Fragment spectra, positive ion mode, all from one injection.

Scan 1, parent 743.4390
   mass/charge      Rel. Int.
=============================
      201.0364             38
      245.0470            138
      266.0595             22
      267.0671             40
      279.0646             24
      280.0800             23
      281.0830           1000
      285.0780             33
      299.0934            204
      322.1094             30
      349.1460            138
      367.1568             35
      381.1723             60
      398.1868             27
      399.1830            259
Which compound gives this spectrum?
Not annotated. tR 10.6 min.

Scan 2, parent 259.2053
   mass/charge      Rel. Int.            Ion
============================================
       79.0544            217 C6H7+ (loss of C12H20O)
       81.0700            210 C6H9+ (loss of C12H18O)
       91.0542            264 C7H7+ (loss of C11H20O)
       95.0854            182 C7H11+ (loss of C11H16O)
       97.0648            464 C6H9O+ (loss of C12H18)
       99.0804            162 C6H11O+ (loss of C12H16)
      105.0698            711 C8H9+ (loss of C10H18O)
      117.0698            273 C9H9+ (loss of C9H18O)
      119.0855            232 C9H11+ (loss of C9H16O)
      129.0697            271 C10H9+ (loss of C8H18O)
      131.0855            297 C10H11+ (loss of C8H16O)
      133.1010            212 C10H13+ (loss of C8H14O)
      143.0856            346 C11H11+ (loss of C7H16O)
      145.1012            533 C11H13+ (loss of C7H14O)
      147.1167            349 C11H15+ (loss of C7H12O)
      157.1014            163 C12H13+ (loss of C6H14O)
      159.1168            161 C12H15+ (loss of C6H12O)
      161.1325            436 C12H17+ (loss of C6H10O)
      163.0386            212
      171.1167            276 C13H15+ (loss of C5H12O)
      173.0232            170
      173.1327            258 C13H17+ (loss of C5H10O)
      175.1483            193 C13H19+ (loss of C5H8O)
      185.1324            249 C14H17+ (loss of C4H10O)
      199.1482            200 C15H19+ (loss of C3H8O)
      215.0701            208
      241.1948            520 C18H25+ (loss of H2O)
      259.2053           1000 C18H27O+ (precursor)
Best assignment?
Ion formula C18H27O+; adduct and structure open. Likely class: Fatty Acyls. Estimated probability 1.00. tR 10.6 min.

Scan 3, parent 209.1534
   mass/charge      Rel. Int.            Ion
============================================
       71.0494            137 C4H7O+ (loss of C9H14O)
       79.0544            453 C6H7+ (loss of C7H14O2)
       81.0700            366 C6H9+ (loss of C7H12O2)
       83.0494             34
       83.0858             68 C6H11+ (loss of C7H10O2)
       91.0542            323 C7H7+ (loss of C6H14O2)
       93.0699            477 C7H9+ (loss of C6H12O2)
       95.0492            119 C6H7O+ (loss of C7H14O)
       95.0856            201 C7H11+ (loss of C6H10O2)
       97.0648           1000 C6H9O+ (loss of C7H12O)
      105.0699            142 C8H9+ (loss of C5H12O2)
      107.0855            159 C8H11+ (loss of C5H10O2)
      109.0648            122 C7H9O+ (loss of C6H12O)
      111.0804            432 C7H11O+ (loss of C6H10O)
      117.0698            248
      117.9596             74
      119.0852             36
      121.0648             36
      121.1010             61 C9H13+ (loss of C4H8O2)
      123.0806             65 C8H11O+ (loss of C5H10O)
      131.0856            201 C10H11+ (loss of C3H10O2)
      133.1012            130 C10H13+ (loss of C3H8O2)
      135.0807             50 C9H11O+ (loss of C4H10O)
      135.1164             73 C10H15+ (loss of C3H6O2)
      149.1326             85 C11H17+ (loss of C2H4O2)
      159.1169            213 C12H15+ (loss of CH6O2)
      177.1274             86 C12H17O+ (loss of CH4O)
      209.1536            402 C13H21O2+ (precursor)
What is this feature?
Ion formula C13H21O2+; adduct and structure open. Estimated probability 1.00. tR 10.6 min.

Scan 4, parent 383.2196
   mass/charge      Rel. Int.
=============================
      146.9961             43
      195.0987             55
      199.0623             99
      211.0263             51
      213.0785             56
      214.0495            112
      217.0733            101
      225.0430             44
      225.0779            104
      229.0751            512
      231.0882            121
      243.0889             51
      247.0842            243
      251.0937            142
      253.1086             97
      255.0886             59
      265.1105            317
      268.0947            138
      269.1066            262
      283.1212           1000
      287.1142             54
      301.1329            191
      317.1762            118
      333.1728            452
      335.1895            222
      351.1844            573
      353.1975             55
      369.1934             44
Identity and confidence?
Unassigned. tR 10.6 min.

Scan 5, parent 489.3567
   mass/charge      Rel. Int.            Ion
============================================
       71.0858            139       C5H11+
       79.0544            250        C6H7+
       81.0700            439        C6H9+
       83.0856            123       C6H11+
       91.0542            166        C7H7+
       93.0699            234        C7H9+
       95.0492            179       C6H7O+
       95.0856            242       C7H11+
       97.1013            177       C7H13+
      105.0700            241        C8H9+
      107.0854            162       C8H11+
      109.1013            127       C8H13+
      117.0698            110        C9H9+
      119.0856            228       C9H11+
      121.1012            136       C9H13+
      125.0961            118      C8H13O+
      131.0855            201      C10H11+
      133.1011            132      C10H13+
      143.0854            121      C11H11+
      145.1013            180      C11H13+
      147.1167            108      C11H15+
      151.1118            305     C10H15O+
      355.2632            125 C24H35O2+ (loss of C6H14O3)
      375.2523            118 C23H35O4+ (loss of C7H14O)
      435.3260            143 C30H43O2+ (loss of 3 H2O)
      453.3363            268 C30H45O3+ (loss of 2 H2O)
      471.3468            498 C30H47O4+ (loss of H2O)
      489.3574           1000 C30H49O5+ (precursor)
What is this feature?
Ion formula C30H49O5+; adduct and structure open. Estimated probability 0.99. tR 10.6 min.

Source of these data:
Source: Solanum lycopersicum
Mass spectrometer: Q Exactive
This injection: extract: methanol-water (1:1); material: Roots; method: Scherzo column, positive ESI, Q Exactive
Data set: Tomato Endophyte Positive Mode
